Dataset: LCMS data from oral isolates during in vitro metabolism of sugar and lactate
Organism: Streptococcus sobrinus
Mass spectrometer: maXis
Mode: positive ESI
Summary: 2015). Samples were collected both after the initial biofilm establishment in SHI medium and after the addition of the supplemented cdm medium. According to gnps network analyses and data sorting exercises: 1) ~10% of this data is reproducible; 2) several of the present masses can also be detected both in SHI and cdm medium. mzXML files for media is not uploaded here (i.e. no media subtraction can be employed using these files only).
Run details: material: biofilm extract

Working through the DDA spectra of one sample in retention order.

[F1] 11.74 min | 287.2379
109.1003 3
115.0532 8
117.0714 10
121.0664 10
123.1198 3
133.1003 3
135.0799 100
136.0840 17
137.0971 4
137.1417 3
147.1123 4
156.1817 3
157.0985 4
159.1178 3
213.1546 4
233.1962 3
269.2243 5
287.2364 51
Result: Likely formula C20H30O ([M+H]+, ion C20H31O+). (p = 0.82).
Peak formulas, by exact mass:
- m/z 115.0532 C9H7+
- m/z 117.0714 C9H9+
- m/z 121.0664 C8H9O+
- m/z 135.0799 C9H11O+
- m/z 269.2243 C20H29+
- m/z 287.2364 C20H31O+ (precursor)

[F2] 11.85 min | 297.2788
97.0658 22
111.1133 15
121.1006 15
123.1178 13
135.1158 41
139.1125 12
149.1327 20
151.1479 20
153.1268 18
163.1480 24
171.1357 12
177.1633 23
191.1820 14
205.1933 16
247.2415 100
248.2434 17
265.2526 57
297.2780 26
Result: Composition C19H37O2+; not identified further. Likely class: Fatty Acyls. (p = 1.00).
Peak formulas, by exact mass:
- m/z 97.0658 C6H9O+
- m/z 121.1006 C9H13+
- m/z 123.1178 C9H15+
- m/z 135.1158 C10H15+
- m/z 139.1125 C9H15O+
- m/z 149.1327 C11H17+
- m/z 151.1479 C11H19+
- m/z 153.1268 C10H17O+
- m/z 163.1480 C12H19+
- m/z 171.1357 C10H19O2+
- m/z 247.2415 C18H31+
- m/z 265.2526 C18H33O+
- m/z 297.2780 C19H37O2+ (precursor)

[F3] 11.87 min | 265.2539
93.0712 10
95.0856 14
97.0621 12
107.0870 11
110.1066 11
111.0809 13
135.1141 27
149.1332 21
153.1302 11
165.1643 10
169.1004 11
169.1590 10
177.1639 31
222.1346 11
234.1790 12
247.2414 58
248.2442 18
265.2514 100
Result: Composition C18H33O+; not identified further. (p = 0.99).
Peak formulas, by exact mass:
- m/z 93.0712 C7H9+
- m/z 95.0856 C7H11+
- m/z 107.0870 C8H11+
- m/z 111.0809 C7H11O+
- m/z 149.1332 C11H17+
- m/z 165.1643 C12H21+
- m/z 169.1590 C11H21O+
- m/z 177.1639 C13H21+
- m/z 247.2414 C18H31+
- m/z 265.2514 C18H33O+ (precursor)

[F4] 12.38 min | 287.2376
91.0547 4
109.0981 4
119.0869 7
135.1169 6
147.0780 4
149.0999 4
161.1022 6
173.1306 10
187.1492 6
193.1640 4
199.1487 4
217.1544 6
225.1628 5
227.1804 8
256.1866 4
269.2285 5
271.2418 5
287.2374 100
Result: Composition C20H31O+; not identified further. (p = 0.98).
Structure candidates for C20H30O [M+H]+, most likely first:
- Kaurenal, C=C1CC23CCC4C(C)(C=O)CCCC4(C)C2CCC1C3, p=0.08
- CC(C=CC1=CC(C)CCC1(C)C)=CC=CC(C)=CCO, p=0.04
- CC=C(C)C=CC=C(C)C=CC1=C(C)CC(O)CC1(C)C, p=0.04
- isopimaral, C=CC1(C)CCC2C(=CCC3C(C)(C=O)CCCC23C)C1, p=0.03
- none of these, p=0.81
Peak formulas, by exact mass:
- m/z 91.0547 C7H7+
- m/z 119.0869 C9H11+
- m/z 135.1169 C10H15+
- m/z 173.1306 C13H17+
- m/z 187.1492 C14H19+
- m/z 199.1487 C15H19+
- m/z 225.1628 C17H21+
- m/z 227.1804 C17H23+
- m/z 269.2285 C20H29+
- m/z 287.2374 C20H31O+ (precursor)

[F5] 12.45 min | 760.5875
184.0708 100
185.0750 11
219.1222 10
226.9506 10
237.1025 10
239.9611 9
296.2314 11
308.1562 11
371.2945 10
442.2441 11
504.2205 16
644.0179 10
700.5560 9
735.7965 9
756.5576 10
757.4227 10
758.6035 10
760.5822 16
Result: PC 34:1, C42H82NO8P, [M+H]+; phosphatidylcholine by its class-specific fragments. Only the total of carbons and double bonds is known.
Peak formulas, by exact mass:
- m/z 184.0708 C5H15NO4P+
- m/z 219.1222 C10H19O5+
- m/z 296.2314 C14H35NO3P+
- m/z 371.2945 C25H39O2+
- m/z 700.5560 C40H79NO6P+
- m/z 760.5822 C42H83NO8P+ (precursor)

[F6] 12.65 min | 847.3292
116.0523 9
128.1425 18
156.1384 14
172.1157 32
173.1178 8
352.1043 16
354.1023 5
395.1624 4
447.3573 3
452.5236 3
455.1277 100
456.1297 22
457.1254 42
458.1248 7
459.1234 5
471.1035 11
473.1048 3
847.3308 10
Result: Not annotated.

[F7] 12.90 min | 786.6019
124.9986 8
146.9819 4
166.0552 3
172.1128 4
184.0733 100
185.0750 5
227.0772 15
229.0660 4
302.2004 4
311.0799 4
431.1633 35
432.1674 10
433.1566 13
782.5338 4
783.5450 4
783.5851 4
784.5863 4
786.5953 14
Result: Composition C44H85NO8P+; not identified further. Likely class: Glycerophospholipids. (p = 0.97).
Peak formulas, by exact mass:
- m/z 124.9986 C2H6O4P+
- m/z 229.0660 C17H9O+
- m/z 786.5953 C44H85NO8P+ (precursor)

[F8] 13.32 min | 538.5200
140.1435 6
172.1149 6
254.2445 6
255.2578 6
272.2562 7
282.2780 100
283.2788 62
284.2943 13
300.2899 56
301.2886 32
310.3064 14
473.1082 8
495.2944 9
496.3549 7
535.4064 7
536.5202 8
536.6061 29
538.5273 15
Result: Composition C34H68NO3+; not identified further. Likely class: Fatty Acyls. (p = 0.97).
Peak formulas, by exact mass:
- m/z 140.1435 C9H18N+
- m/z 254.2445 C16H32NO+
- m/z 272.2562 C16H34NO2+
- m/z 282.2780 C18H36NO+
- m/z 284.2943 C18H38NO+
- m/z 300.2899 C18H38NO2+
- m/z 310.3064 C20H40NO+

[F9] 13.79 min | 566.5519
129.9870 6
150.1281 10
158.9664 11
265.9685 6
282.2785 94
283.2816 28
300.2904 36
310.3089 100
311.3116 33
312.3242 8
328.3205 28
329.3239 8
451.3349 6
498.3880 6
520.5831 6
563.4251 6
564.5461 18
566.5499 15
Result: Likely formula C36H71NO3 ([M+H]+, ion C36H72NO3+). (p = 0.94).
Structure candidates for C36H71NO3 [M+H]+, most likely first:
- CCCCCCCCCCCCCCCCCC(=O)NCCOC(=O)CCCCCCCCCCCCCCC (in silico), p=0.08
- CCCCCCCCCCCCCCCCCC(=O)OCCNC(=O)CCCCCCCCCCCCCCC (in silico), p=0.06
- N-hexadecanoyl-N-(2-hydroxyethyl)octadecanamide, CCCCCCCCCCCCCCCCCC(=O)N(CCO)C(=O)CCCCCCCCCCCCCCC, p=0.05
- none of these, p=0.81
Peak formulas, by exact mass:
- m/z 150.1281 C10H16N+
- m/z 282.2785 C18H36NO+
- m/z 300.2904 C18H38NO2+
- m/z 310.3089 C20H40NO+
- m/z 312.3242 C20H42NO+
- m/z 328.3205 C20H42NO2+
- m/z 566.5499 C36H72NO3+ (precursor)

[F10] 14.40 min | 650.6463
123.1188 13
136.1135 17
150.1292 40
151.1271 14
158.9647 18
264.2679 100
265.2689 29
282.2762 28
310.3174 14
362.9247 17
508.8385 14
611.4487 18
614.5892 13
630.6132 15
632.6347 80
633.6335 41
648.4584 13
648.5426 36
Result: Head-group and chain ions give ceramide: Cer 18:1;O2/24:0, C42H83NO3, [M+H]+. Double-bond positions are not determined.
Peak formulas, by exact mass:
- m/z 136.1135 C9H14N+
- m/z 150.1292 C10H16N+
- m/z 264.2679 C18H34N+
- m/z 282.2762 C18H36NO+
- m/z 632.6347 C42H82NO2+
